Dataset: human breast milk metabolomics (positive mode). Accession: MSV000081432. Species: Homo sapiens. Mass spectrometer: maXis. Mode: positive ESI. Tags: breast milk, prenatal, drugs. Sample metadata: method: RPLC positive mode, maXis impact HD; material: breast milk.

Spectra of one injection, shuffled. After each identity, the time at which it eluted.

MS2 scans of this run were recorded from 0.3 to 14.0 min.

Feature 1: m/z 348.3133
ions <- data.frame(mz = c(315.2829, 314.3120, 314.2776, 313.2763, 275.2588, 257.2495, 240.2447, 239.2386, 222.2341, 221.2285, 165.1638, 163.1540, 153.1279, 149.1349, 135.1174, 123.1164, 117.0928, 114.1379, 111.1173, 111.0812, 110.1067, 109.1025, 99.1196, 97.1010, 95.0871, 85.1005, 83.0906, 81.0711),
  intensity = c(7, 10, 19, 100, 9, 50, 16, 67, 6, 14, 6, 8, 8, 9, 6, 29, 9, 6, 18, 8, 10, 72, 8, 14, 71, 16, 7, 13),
  annotation = c(NA, NA, NA, "C19H37O3+", "C16H35O3+", "C16H33O2+", NA, "C16H31O+", NA, "C16H29+", "C12H21+", NA, "C10H17O+", NA, "C10H15+", "C9H15+", "C6H13O2+", NA, "C8H15+", "C7H11O+", NA, "C8H13+", NA, "C7H13+", "C7H11+", "C6H13+", NA, "C6H9+"))
Feature 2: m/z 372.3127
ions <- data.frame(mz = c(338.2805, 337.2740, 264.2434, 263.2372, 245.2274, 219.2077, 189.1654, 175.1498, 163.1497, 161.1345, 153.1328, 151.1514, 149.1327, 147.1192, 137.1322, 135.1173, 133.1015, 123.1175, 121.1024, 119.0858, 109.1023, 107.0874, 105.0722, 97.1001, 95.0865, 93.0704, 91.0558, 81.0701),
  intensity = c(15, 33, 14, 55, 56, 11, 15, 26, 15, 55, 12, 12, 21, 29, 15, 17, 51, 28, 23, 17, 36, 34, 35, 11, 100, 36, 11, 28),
  annotation = c(NA, "C21H37O3+", NA, "C18H31O+", "C18H29+", NA, NA, "C13H19+", "C12H19+", "C12H17+", NA, NA, "C11H17+", NA, "C10H17+", "C10H15+", "C10H13+", "C9H15+", "C9H13+", "C9H11+", "C8H13+", "C8H11+", NA, "C7H13+", "C7H11+", "C7H9+", "C7H7+", "C6H9+"))
Feature 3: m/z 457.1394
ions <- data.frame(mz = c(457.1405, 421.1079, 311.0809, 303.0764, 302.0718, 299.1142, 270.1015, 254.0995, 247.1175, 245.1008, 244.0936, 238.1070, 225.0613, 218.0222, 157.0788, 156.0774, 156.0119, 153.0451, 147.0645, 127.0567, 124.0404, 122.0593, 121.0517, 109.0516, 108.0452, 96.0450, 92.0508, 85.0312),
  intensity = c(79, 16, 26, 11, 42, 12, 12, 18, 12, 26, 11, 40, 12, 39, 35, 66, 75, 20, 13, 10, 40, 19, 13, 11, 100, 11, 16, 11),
  annotation = c("C18H25N4O8S+ (precursor)", NA, NA, NA, "C12H16NO6S+", NA, "C9H20NO6S+", NA, NA, NA, "C9H14N3O5+", "C12H16NO4+", NA, NA, "C7H13N2S+", "C6H10N3O2+", "C6H6NO2S+", NA, "C6H11O4+", "C7H11S+", "C6H6NO2+", "C7H8NO+", "C5H5N4+", "C4H5N4+", "C6H6NO+", "C5H6NO+", "C6H6N+", NA))
Feature 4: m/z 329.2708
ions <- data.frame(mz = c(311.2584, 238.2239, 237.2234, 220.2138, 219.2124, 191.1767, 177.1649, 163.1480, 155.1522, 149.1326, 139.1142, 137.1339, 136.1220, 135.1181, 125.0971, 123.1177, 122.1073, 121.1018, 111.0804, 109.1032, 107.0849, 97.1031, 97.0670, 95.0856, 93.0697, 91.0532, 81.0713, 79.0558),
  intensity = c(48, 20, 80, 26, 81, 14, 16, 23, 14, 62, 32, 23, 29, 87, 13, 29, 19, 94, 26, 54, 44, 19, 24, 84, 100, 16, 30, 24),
  annotation = c("C19H35O3+", NA, "C16H29O+", NA, "C16H27+", NA, "C13H21+", "C12H19+", NA, "C11H17+", NA, "C10H17+", NA, "C10H15+", "C8H13O+", "C9H15+", NA, "C9H13+", "C7H11O+", NA, "C8H11+", "C7H13+", NA, "C7H11+", "C7H9+", "C7H7+", "C6H9+", "C6H7+"))
Feature 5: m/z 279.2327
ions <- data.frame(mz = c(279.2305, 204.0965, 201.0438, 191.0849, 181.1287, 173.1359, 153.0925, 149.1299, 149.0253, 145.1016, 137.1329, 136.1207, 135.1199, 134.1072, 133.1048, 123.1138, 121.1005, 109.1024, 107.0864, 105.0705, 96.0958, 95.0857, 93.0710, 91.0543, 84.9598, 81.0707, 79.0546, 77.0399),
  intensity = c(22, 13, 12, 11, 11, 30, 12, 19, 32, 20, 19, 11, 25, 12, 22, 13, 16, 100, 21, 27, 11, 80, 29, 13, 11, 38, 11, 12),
  annotation = c("C18H31O2+ (precursor)", NA, NA, NA, NA, NA, "C9H13O2+", NA, NA, "C11H13+", "C10H17+", NA, NA, NA, NA, NA, "C9H13+", "C8H13+", "C8H11+", "C8H9+", NA, "C7H11+", "C7H9+", "C7H7+", NA, "C6H9+", "C6H7+", "C6H5+"))
Feature 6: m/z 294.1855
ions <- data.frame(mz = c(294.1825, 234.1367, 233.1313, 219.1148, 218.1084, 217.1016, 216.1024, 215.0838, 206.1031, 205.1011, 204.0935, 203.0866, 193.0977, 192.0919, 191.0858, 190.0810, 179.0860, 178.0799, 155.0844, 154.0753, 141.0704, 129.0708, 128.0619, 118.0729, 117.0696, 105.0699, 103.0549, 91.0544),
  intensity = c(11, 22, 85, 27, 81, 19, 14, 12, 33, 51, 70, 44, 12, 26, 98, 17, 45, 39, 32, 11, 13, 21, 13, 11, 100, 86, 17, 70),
  annotation = c("C20H24NO+ (precursor)", NA, "C18H17+", NA, NA, "C17H13+", NA, NA, NA, "C16H13+", NA, NA, NA, NA, "C15H11+", NA, "C14H11+", NA, "C12H11+", NA, "C11H9+", "C10H9+", NA, NA, "C9H9+", "C8H9+", "C8H7+", "C7H7+"))
Feature 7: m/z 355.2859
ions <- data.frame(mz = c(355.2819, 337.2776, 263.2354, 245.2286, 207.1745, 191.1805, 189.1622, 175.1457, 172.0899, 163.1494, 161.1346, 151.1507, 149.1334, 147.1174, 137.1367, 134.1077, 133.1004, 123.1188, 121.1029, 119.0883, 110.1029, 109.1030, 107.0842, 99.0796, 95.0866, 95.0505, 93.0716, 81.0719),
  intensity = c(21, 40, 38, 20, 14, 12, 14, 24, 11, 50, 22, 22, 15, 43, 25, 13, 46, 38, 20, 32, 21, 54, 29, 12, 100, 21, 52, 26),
  annotation = c("C21H39O4+ (precursor)", "C21H37O3+", "C18H31O+", "C18H29+", NA, NA, "C14H21+", NA, NA, "C12H19+", NA, NA, "C11H17+", "C11H15+", NA, NA, "C10H13+", NA, "C9H13+", NA, NA, "C8H13+", "C8H11+", "C6H11O+", "C7H11+", NA, "C7H9+", NA))
Feature 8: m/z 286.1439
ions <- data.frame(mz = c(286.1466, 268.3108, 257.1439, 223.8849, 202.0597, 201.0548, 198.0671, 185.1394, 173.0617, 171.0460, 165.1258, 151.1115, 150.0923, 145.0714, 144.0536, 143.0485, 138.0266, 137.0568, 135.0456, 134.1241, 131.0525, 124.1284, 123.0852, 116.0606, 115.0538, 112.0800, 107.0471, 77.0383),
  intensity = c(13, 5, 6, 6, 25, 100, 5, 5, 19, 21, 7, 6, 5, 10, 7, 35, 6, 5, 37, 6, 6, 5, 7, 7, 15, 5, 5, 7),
  annotation = c("C17H20NO3+ (precursor)", NA, NA, NA, NA, "C12H9O3+", NA, NA, "C11H9O2+", "C11H7O2+", NA, "C10H15O+", "C9H12NO+", NA, NA, "C10H7O+", NA, NA, "C8H7O2+", NA, NA, NA, NA, NA, "C9H7+", NA, NA, "C6H5+"))
Feature 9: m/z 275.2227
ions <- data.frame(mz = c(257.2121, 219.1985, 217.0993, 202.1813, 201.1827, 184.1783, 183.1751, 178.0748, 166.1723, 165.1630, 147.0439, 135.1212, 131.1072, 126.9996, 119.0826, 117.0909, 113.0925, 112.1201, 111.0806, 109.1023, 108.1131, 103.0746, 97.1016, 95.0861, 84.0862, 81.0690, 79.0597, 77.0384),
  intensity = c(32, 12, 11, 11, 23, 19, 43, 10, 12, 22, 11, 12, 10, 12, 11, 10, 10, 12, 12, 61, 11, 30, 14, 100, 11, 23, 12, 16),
  annotation = c("C15H29O3+", NA, NA, NA, NA, NA, "C12H23O+", NA, NA, "C12H21+", NA, NA, "C7H15O2+", NA, NA, "C6H13O2+", NA, NA, "C7H11O+", "C8H13+", NA, "C5H11O2+", "C7H13+", "C7H11+", NA, "C6H9+", NA, "C6H5+"))
Feature 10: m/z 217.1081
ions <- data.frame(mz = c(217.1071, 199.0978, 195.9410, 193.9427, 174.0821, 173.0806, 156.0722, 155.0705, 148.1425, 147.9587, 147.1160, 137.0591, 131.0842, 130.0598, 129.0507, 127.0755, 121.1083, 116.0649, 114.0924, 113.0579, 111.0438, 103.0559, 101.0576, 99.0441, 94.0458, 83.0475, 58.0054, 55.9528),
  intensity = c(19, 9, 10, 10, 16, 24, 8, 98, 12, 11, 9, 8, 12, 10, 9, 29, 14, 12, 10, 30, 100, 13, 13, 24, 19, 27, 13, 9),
  annotation = c("C10H17O5+ (precursor)", "C10H15O4+", NA, NA, NA, "C8H13O4+", NA, "C8H11O3+", NA, NA, NA, "C8H9O2+", NA, NA, NA, "C7H11O2+", NA, NA, NA, NA, "C6H7O2+", "C8H7+", NA, "C5H7O2+", NA, NA, NA, NA))

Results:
1 (348.3133): C19H42NO4+; most likely C19H38O4 as [M+NH4]+. No structure assigned. Retention 8.3 min.
2 (372.3127): Level 3: C21H38O4 | [M+NH4]+ | MG 18:2 or isomer. Retention 8.0 min.
3 (457.1394): C18H25N4O8S+; most likely C18H24N4O8S as [M+H]+. No structure assigned. Class: Benzene and substituted derivatives. Retention 3.8 min.
Ranked candidates for C18H24N4O8S [M+H]+: COc1cc(NS(=O)(=O)c2ccc(NC3OC(C)C(O)C(O)C3O)cc2)nc(OC)n1 (in silico) (0.22); other (0.78)
4 (329.2708): C19H37O4+; most likely C19H36O4 as [M+H]+. No structure assigned. Retention 7.7 min.
5 (279.2327): The ion is C18H31O2+. Class: Fatty Acyls. Retention 6.7 min.
6 (294.1855): The ion is C20H24NO+. Class: Dibenzocycloheptenes. Retention 5.0 min.
7 (355.2859): [M+H]+ of C21H38O4. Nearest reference: MG 18:2; the fit is partial. Retention 7.9 min.
8 (286.1439): The ion is C17H20NO3+. Class: Benzodioxoles. Retention 5.9 min.
9 (275.2227): Lipid MG 12:0 (C15H30O4, [M+H]+); chains and positions are not fixed. Retention 6.7 min.
10 (217.1081): The ion is C10H17O5+. Another ion of the same compound would help confirm this. Retention 3.4 min.
